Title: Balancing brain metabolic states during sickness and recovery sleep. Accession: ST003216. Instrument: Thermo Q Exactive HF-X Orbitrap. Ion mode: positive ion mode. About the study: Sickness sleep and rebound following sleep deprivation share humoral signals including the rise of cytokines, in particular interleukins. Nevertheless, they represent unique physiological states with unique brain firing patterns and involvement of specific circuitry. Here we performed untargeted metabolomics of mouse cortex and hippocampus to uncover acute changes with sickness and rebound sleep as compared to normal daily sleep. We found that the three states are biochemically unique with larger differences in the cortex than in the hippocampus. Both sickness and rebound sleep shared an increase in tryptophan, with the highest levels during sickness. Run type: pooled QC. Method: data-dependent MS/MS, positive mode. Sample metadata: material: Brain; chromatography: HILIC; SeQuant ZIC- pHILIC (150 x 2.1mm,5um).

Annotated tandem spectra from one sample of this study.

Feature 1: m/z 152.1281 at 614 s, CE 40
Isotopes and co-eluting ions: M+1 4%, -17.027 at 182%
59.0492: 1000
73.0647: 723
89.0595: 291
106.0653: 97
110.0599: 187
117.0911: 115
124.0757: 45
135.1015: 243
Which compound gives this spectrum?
Ion C6H18NO3+, likely [M+NH4]+ of C6H14O3; structure open. Class: Organooxygen compounds. Estimated probability 0.99.
Annotated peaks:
  m/z 135.1015 C6H15O3+ (loss of NH3)
  m/z 117.0911 C6H13O2+ (loss of H2O + NH3)
  m/z 89.0595 C4H9O2+ (loss of C2H9NO)
  m/z 73.0647 C4H9O+ (loss of C2H9NO2)
  m/z 59.0492 C3H7O+ (loss of C3H11NO2)
Ranked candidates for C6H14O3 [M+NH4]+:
  2-(2-Ethoxyethoxy)ethanol, CCOCCOCCO 0.43
  something else 0.57

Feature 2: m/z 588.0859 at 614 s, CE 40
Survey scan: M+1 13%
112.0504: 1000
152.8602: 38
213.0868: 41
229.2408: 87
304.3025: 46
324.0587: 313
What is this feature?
Unknown.

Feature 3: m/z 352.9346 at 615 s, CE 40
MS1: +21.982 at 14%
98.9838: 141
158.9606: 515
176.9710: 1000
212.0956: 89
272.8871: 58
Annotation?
Unassigned.

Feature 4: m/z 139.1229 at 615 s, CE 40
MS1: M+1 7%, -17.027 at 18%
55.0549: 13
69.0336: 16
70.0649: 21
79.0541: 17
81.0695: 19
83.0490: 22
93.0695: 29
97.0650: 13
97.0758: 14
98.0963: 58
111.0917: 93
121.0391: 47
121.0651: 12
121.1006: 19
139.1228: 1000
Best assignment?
Ion formula C8H15N2+; adduct and structure open. Estimated probability 1.00.
Annotated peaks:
  m/z 139.1228 C8H15N2+ precursor
  m/z 111.0917 C6H11N2+ (loss of C2H4)
  m/z 98.0963 C6H12N+ (loss of C2H3N)
  m/z 97.0758 C5H9N2+ (loss of C3H6)
  m/z 93.0695 C7H9+ (loss of CH6N2)
  m/z 81.0695 C6H9+ (loss of C2H6N2)
  m/z 79.0541 C6H7+ (loss of C2H8N2)
  m/z 70.0649 C4H8N+ (loss of C4H7N)
  m/z 55.0549 C4H7+ (loss of C4H8N2)

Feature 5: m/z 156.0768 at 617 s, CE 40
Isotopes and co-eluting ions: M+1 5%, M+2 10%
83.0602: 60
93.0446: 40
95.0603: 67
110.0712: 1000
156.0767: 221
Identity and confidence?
[M+H]+ of histidine (C6H9N3O2); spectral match. NC(Cc1cnc[nH]1)C(=O)O. Belongs to Organic acids and derivatives > Carboxylic acids and derivatives.
Annotated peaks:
  m/z 156.0767 C6H10N3O2+ precursor
  m/z 110.0712 C5H8N3+ histidine immonium
  m/z 95.0603 C5H7N2+ (loss of CH3NO2)
  m/z 93.0446 C5H5N2+ (loss of CH5NO2)
  m/z 83.0602 C4H7N2+ (loss of C2H3NO2)

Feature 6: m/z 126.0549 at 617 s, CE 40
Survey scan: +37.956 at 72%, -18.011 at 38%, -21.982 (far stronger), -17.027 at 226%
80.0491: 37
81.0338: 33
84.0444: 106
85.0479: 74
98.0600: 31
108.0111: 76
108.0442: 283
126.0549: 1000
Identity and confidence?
Ion C6H8NO2+, likely [M+H]+ of C6H7NO2; structure open. Estimated probability 0.94.
Annotated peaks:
  m/z 126.0549 C6H8NO2+ precursor
  m/z 108.0442 C6H6NO+ (loss of H2O)
  m/z 98.0600 C5H8NO+ (loss of CO)
  m/z 84.0444 C4H6NO+ (loss of C2H2O)
  m/z 81.0338 C5H5O+ (loss of CH3NO)
  m/z 80.0491 C5H6N+ (loss of CH2O2)

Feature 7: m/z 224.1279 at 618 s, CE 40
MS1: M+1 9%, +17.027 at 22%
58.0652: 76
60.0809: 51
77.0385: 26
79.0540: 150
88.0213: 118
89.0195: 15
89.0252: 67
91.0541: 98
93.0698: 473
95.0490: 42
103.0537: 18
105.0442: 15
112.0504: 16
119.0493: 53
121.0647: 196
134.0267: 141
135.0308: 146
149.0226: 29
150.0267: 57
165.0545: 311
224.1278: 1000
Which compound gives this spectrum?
Ion formula C12H18NO3+; adduct and structure open. Estimated probability 1.00.
Annotated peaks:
  m/z 224.1278 C12H18NO3+ precursor
  m/z 165.0545 C9H9O3+ (loss of C3H9N)
  m/z 135.0308 C7H5NO2+•
  m/z 121.0647 C8H9O+ (loss of C4H9NO2)
  m/z 119.0493 C8H7O+ (loss of C4H11NO2)
  m/z 95.0490 C6H7O+ (loss of C6H11NO2)
  m/z 93.0698 C7H9+ (loss of C5H9NO3)
  m/z 91.0541 C7H7+ (loss of C5H11NO3)
  m/z 79.0540 C6H7+ (loss of C6H11NO3)
  m/z 77.0385 C6H5+ (loss of C6H13NO3)
  m/z 60.0809 C3H10N+ (loss of C9H8O3)
  m/z 58.0652 C3H8N+ (loss of C9H10O3)
Ranked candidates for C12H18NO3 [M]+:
  tyrosine betaine, C[N+](C)(C)C(Cc1ccc(O)cc1)C(=O)O 0.10
  C[N+](C)(C)CC(OC(=O)O)c1ccccc1 (in silico) 0.05
  something else 0.85

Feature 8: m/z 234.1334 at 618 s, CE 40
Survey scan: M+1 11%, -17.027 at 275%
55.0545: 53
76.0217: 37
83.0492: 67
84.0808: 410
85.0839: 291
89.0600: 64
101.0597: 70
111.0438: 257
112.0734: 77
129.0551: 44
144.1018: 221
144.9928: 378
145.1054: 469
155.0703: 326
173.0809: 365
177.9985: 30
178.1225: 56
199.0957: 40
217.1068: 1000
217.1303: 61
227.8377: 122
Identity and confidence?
Ion formula C10H20NO5+; adduct and structure open. Estimated probability 1.00.
Annotated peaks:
  m/z 217.1068 C10H17O5+ (loss of NH3)
  m/z 199.0957 C10H15O4+ (loss of H2O + NH3)
  m/z 173.0809 C8H13O4+ (loss of C2H7NO)
  m/z 155.0703 C8H11O3+ (loss of C2H9NO2)
  m/z 129.0551 C6H9O3+ (loss of C4H11NO2)
  m/z 111.0438 C6H7O2+ (loss of C4H13NO3)
  m/z 101.0597 C5H9O2+ (loss of C5H11NO3)
  m/z 89.0600 C4H9O2+ (loss of C6H11NO3)
  m/z 83.0492 C5H7O+ (loss of C5H13NO4)
  m/z 55.0545 C4H7+ (loss of C6H13NO5)

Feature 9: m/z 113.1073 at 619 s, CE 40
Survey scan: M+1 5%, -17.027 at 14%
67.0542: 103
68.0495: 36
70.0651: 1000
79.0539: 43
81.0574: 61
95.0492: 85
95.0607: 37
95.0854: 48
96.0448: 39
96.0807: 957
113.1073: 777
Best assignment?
Ion formula C6H13N2+; adduct and structure open. Estimated probability 1.00.
Annotated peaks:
  m/z 113.1073 C6H13N2+ precursor
  m/z 96.0807 C6H10N+ (loss of NH3)
  m/z 70.0651 C4H8N+ (loss of C2H5N)
  m/z 67.0542 C5H7+ (loss of CH6N2)

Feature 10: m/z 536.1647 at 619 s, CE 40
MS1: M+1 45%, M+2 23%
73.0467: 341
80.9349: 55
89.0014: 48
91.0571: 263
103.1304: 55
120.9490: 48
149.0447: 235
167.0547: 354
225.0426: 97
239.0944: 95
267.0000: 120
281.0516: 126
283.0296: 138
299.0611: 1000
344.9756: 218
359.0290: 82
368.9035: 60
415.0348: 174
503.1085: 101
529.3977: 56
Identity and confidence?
No annotation.

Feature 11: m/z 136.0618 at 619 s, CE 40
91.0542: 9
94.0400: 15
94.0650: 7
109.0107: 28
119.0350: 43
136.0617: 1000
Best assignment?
Ion formula C5H6N5+; adduct and structure open. Class: Imidazopyrimidines. Estimated probability 1.00.
Annotated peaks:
  m/z 136.0617 C5H6N5+ precursor
  m/z 119.0350 C5H3N4+ (loss of NH3)
  m/z 94.0400 C4H4N3+ (loss of CH2N2)

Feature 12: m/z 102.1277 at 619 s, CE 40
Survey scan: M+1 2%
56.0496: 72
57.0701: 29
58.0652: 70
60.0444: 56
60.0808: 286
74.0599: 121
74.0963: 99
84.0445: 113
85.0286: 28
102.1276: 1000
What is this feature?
Ion formula C6H16N+; adduct and structure open. Class: Organonitrogen compounds. Estimated probability 0.99.
Annotated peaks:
  m/z 102.1276 C6H16N+ precursor
  m/z 74.0963 C4H12N+ (loss of C2H4)
  m/z 60.0808 C3H10N+ (loss of C3H6)
  m/z 58.0652 C3H8N+ (loss of C3H8)
  m/z 57.0701 C4H9+ (loss of C2H7N)

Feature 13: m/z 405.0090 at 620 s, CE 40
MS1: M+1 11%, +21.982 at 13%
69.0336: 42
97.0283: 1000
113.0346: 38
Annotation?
[M+H]+ of C9H14N2O12P2: Uridine 5'-diphosphate, O=c1ccn(C2OC(COP(=O)(O)OP(=O)(O)O)C(O)C2O)c(=O)[nH]1, or an isomer much like it. Class: Pyrimidine nucleotides. Estimated probability 0.96.
Annotated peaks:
  m/z 97.0283 C5H5O2+
  m/z 69.0336 C4H5O+

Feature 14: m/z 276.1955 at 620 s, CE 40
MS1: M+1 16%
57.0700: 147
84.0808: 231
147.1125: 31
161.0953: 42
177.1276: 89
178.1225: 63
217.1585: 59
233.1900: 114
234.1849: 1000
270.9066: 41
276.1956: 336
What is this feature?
Ion formula C17H26NO2+; adduct and structure open. Estimated probability 0.93.
Annotated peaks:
  m/z 276.1956 C17H26NO2+ precursor
  m/z 234.1849 C15H24NO+ (loss of C2H2O)
  m/z 233.1900 C16H25O+ (loss of HNCO)
  m/z 217.1585 C15H21O+ (loss of C2H5NO)
  m/z 178.1225 C11H16NO+ (loss of C6H10O)
  m/z 177.1276 C12H17O+ (loss of C5H9NO)
  m/z 161.0953 C11H13O+ (loss of C6H13NO)
  m/z 84.0808 C5H10N+ (loss of C12H16O2)
  m/z 57.0700 C4H9+

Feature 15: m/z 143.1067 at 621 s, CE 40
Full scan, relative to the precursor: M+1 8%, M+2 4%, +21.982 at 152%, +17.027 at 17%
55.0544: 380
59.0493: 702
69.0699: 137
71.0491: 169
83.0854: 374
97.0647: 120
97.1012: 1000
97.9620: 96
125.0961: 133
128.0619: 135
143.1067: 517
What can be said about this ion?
Ion C8H15O2+, likely [M+H]+ of C8H14O2; structure open. Estimated probability 0.72.
Annotated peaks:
  m/z 143.1067 C8H15O2+ precursor
  m/z 125.0961 C8H13O+ (loss of H2O)
  m/z 97.1012 C7H13+ (loss of CH2O2)
  m/z 97.0647 C6H9O+ (loss of C2H6O)
  m/z 83.0854 C6H11+ (loss of C2H4O2)
  m/z 71.0491 C4H7O+ (loss of C4H8O)
  m/z 69.0699 C5H9+ (loss of C3H6O2)
  m/z 59.0493 C3H7O+ (loss of C5H8O)
  m/z 55.0544 C4H7+ (loss of C4H8O2)

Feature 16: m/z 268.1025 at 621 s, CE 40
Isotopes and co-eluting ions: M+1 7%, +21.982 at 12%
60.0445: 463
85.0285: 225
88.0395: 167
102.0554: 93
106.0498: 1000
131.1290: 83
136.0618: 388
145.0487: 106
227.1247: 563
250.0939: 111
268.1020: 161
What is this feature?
Ion C9H18NO8+, likely [M+H]+ of C9H17NO8; structure open. Estimated probability 0.94.
Annotated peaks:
  m/z 268.1020 C9H18NO8+ precursor
  m/z 145.0487 C6H9O4+ (loss of C3H9NO4)
  m/z 106.0498 C3H8NO3+ (loss of C6H10O5)
  m/z 102.0554 C4H8NO2+ (loss of C5H10O6)
  m/z 88.0395 C3H6NO2+ (loss of C6H12O6)
  m/z 85.0285 C4H5O2+ (loss of C5H13NO6)
  m/z 60.0445 C2H6NO+
Ranked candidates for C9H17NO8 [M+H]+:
  O-(alpha-mannosyl)-serine, NC(COC1OC(CO)C(O)C(O)C1O)C(=O)O 0.14
  O=C(O)C(CO)NC1OC(CO)C(O)C(O)C1O 0.14
  something else 0.72

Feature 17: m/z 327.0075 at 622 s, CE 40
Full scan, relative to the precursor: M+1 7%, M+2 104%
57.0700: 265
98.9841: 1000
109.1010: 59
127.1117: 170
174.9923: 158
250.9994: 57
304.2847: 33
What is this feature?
Ion formula C9H19Cl3O4P+; adduct and structure open. Class: Organic phosphoric acids and derivatives. Estimated probability 0.98.
Annotated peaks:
  m/z 127.1117 C8H15O+ (loss of CH4Cl3O3P)
  m/z 109.1010 C8H13+
  m/z 57.0700 C4H9+
Ranked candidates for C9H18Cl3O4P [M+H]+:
  Tris(1-chloro-2-propyl)phosphate, CC(CCl)OP(=O)(OC(C)CCl)OC(C)CCl 0.28
  bis(1-chloropropan-2-yl) 2-chloropropyl phosphate, CC(Cl)COP(=O)(OC(C)CCl)OC(C)CCl 0.05
  Tris(2-chloropropyl) phosphate, CC(Cl)COP(=O)(OCC(C)Cl)OCC(C)Cl 0.04
  something else 0.63

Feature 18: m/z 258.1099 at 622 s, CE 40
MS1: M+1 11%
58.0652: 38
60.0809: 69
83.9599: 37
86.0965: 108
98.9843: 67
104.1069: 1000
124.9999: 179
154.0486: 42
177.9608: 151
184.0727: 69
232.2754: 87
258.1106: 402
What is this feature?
Unknown.

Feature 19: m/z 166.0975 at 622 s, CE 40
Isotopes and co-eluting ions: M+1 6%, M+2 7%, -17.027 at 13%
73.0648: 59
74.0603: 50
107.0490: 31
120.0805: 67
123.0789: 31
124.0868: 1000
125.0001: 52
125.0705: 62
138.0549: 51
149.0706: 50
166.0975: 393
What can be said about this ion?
Ion C8H12N3O+, likely [M+H]+ of C8H11N3O; structure open. Estimated probability 0.83.
Annotated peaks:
  m/z 166.0975 C8H12N3O+ precursor
  m/z 149.0706 C8H9N2O+ (loss of NH3)
  m/z 125.0705 C6H9N2O+ (loss of C2H3N)
  m/z 124.0868 C6H10N3+ (loss of C2H2O)
  m/z 74.0603 C3H8NO+ (loss of C5H4N2)
  m/z 73.0648 C4H9O+ (loss of C4H3N3)

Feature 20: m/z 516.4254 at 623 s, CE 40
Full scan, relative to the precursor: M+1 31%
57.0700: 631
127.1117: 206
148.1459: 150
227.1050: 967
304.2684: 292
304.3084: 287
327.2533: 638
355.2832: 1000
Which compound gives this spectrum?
Ion C29H58NO6+, likely [M+NH4]+ of C29H54O6; structure open. Class: Glycerolipids. Estimated probability 0.94.
Annotated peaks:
  m/z 355.2832 C21H39O4+ (loss of C8H19NO2)
  m/z 327.2533 C19H35O4+ (loss of C10H23NO2)
  m/z 127.1117 C8H15O+
  m/z 57.0700 C4H9+
